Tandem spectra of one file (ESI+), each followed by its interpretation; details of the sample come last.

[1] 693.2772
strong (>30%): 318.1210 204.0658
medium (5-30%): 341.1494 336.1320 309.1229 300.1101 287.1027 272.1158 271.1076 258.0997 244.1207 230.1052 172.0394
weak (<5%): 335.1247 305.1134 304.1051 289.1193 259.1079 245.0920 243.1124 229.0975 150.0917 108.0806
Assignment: No confident match or formula. Eluted at 3.6 min.

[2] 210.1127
strong (>30%): 122.0965 [C8H12N+ loss of C3H4O3]
medium (5-30%): 210.1124 [C11H16NO3+ precursor] 182.1178 [C10H16NO2+ loss of CO] 150.0916 [C9H12NO+ loss of C2H4O2]
Assignment: C11H16NO3+; most likely C11H15NO3 as [M+H]+. No structure assigned. Eluted at 3.6 min.
Structure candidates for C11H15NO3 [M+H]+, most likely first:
  methyl 2-(3-formyl-2,5-dimethylpyrrol-1-yl)propanoate, COC(=O)C(C)n1c(C)cc(C=O)c1C (0.11)
  2-(5-formyl-2,4-dimethyl-1H-pyrrol-3-yl)ethyl acetate, CC(=O)OCCc1c(C)[nH]c(C=O)c1C (0.03)
  not listed (0.86)

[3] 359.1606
strong (>30%): 285.1233 [C16H17N2O3+ loss of C3H6O2] 204.0658 [C11H10NO3+] 148.0394 [C8H6NO2+]
medium (5-30%): 327.1344 [C18H19N2O4+ loss of CH4O] 257.1285 [C15H17N2O2+] 190.0498 [C10H8NO3+] 172.0397 [C10H6NO2+] 166.0501 [C8H8NO3+] 150.0915 [C9H12NO+] 108.0810 [C7H10N+]
weak (<5%): 122.0597 120.0446
Assignment: C19H23N2O5+; most likely C19H22N2O5 as [M+H]+. No structure assigned. Eluted at 3.6 min.

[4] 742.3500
strong (>30%): 233.1177 [C14H17O3+] 215.1071 [C14H15O2+] 209.1541 [C13H21O2+] 205.1224 [C13H17O2+] 187.1117 [C13H15O+] 173.0965 [C12H13O+] 145.1016 [C11H13+] 121.0647 [C8H9O+]
medium (5-30%): 503.3316 485.3192 467.3124 355.1400 [C17H23O8+] 337.1293 [C17H21O7+] 234.1204 197.0961 [C14H13O+] 191.1423 [C13H19O+] 175.1486 [C13H19+] 174.0992 167.1434 [C11H19O+] 159.1165 [C12H15+] 151.1119 [C10H15O+] 133.1013 [C10H13+] 133.0648 [C9H9O+] 113.0961 [C7H13O+] 109.1011 [C8H13+] 105.0700 [C8H9+] 95.0491 [C6H7O+] 93.0695 [C7H9+]
Assignment: Formula only (level 4): ion C32H56NO18+; adduct uncertain. Eluted at 3.7 min.

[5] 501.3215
strong (>30%): 483.3100 [C30H43O5+ loss of H2O] 113.0962 [C7H13O+] 95.0856 [C7H11+]
medium (5-30%): 465.2999 [C30H41O4+ loss of 2 H2O] 423.2876 343.1911 [C21H27O4+] 189.1278 [C13H17O+] 185.1169 175.1127 [C12H15O+] 171.1178 [C13H15+] 167.1071 [C10H15O2+] 163.1118 [C11H15O+] 159.1169 [C12H15+] 149.0963 [C10H13O+] 147.1168 [C11H15+] 145.1014 [C11H13+] 141.0909 [C8H13O2+] 139.1118 [C9H15O+] 135.0806 [C9H11O+] 123.0807 [C8H11O+] 121.1013 [C9H13+] 111.0805 [C7H11O+] 111.0441 109.1014 [C8H13+] 107.0854 [C8H11+] 97.1014 [C7H13+] 97.0651 [C6H9O+] 81.0701
Assignment: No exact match. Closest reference: 3-Epi-Isocucurbitacin D, CC(C)(O)C=CC(=O)C(C)(O)C1C(O)CC2(C)C3CC=C4C(CC(=O)C(O)C4(C)C)C3(C)C(=O)CC12C ([M+H-H2O]+ 499.3054), shifted by +2.0157 (+H2). That gives C30H45O6+. The scaffold is a hypothesis. Eluted at 3.7 min.

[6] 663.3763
strong (>30%): 113.0963 [C7H13O+]
medium (5-30%): 634.4323 483.3105 [C30H43O5+] 465.3011 [C30H41O4+] 275.7397 207.9226 203.0037 [C3H7O10+] 189.1270 [C13H17O+] 187.1135 167.1072 [C10H15O2+] 147.1174 [C11H15+] 145.1012 [C11H13+] 136.1819 123.0810 [C8H11O+] 95.0855 [C7H11+] 85.0287 [C4H5O2+] 81.8663
Assignment: Ion formula C36H55O11+; adduct and structure open. Likely class: Steroids and steroid derivatives. Eluted at 3.8 min.

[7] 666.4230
strong (>30%): 469.3321 [C30H45O4+] 369.2430 [C24H33O3+] 327.2319 [C22H31O2+]
medium (5-30%): 487.3419 [C30H47O5+] 451.3211 439.3200 [C29H43O3+] 387.2552 351.2317 [C24H31O2+] 339.2331 [C23H31O2+] 309.2210 [C22H29O+] 299.2364 [C21H31O+] 269.1905 [C19H25O+] 243.1747 [C17H23O+] 195.1380 [C12H19O2+] 191.1435 [C13H19O+] 177.1275 [C12H17O+] 173.1320 [C13H17+] 161.1326 [C12H17+] 159.1171 [C12H15+] 137.0964 [C9H13O+] 135.1167 [C10H15+] 125.0962 [C8H13O+] 123.0805 [C8H11O+] 121.1014 [C9H13+] 109.1012 [C8H13+] 107.0857 [C8H11+] 83.0858 [C6H11+] 83.0494 [C5H7O+]
Assignment: C36H60NO10+; most likely C36H56O10 as [M+NH4]+. No structure assigned. Eluted at 3.8 min.

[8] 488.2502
strong (>30%): 145.0497 [C6H9O4+] 127.0391 [C6H7O3+] 109.0285 [C6H5O2+] 105.0184 [C3H5O4+] 97.0285 [C5H5O2+] 85.0286 [C4H5O2+]
medium (5-30%): 248.0768 [C9H14NO7+] 231.0503 [C9H11O7+] 213.0400 [C9H9O6+] 189.0388 [C7H9O6+] 167.1069 [C10H15O2+] 159.0290 [C6H7O5+] 126.0550 108.0445 99.0442 [C5H7O2+] 87.0078 [C3H3O3+] 81.0338 [C5H5O+]
weak (<5%): 488.2523 [C23H38NO10+ precursor] 447.3481 275.1281 266.0891 249.0614 [C9H13O8+] 233.1177 230.0670 223.1696 191.1068 [C12H15O2+] 147.0287 [C5H7O5+] 129.0184 [C5H5O4+]
Assignment: C23H38NO10+; most likely C23H34O10 as [M+NH4]+. No structure assigned. Eluted at 3.9 min.
Structure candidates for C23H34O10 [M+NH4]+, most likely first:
  CC(C)(C)c1cc(OC2OC(COC(=O)CC(=O)O)C(O)C(O)C2O)cc(C(C)(C)C)c1O (in silico) (0.10)
  not listed (0.90)

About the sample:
Organism or sample type: Cucumis melo
MS platform: q-exactive
Study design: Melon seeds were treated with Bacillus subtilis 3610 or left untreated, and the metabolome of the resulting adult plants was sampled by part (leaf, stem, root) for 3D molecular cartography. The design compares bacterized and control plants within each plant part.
Time: 45 days plant
Treatment: untreated seeds (control)
Material: leaf
Project: Bacterized plants 2 - control and 3610
Tags: Bacillus, melon
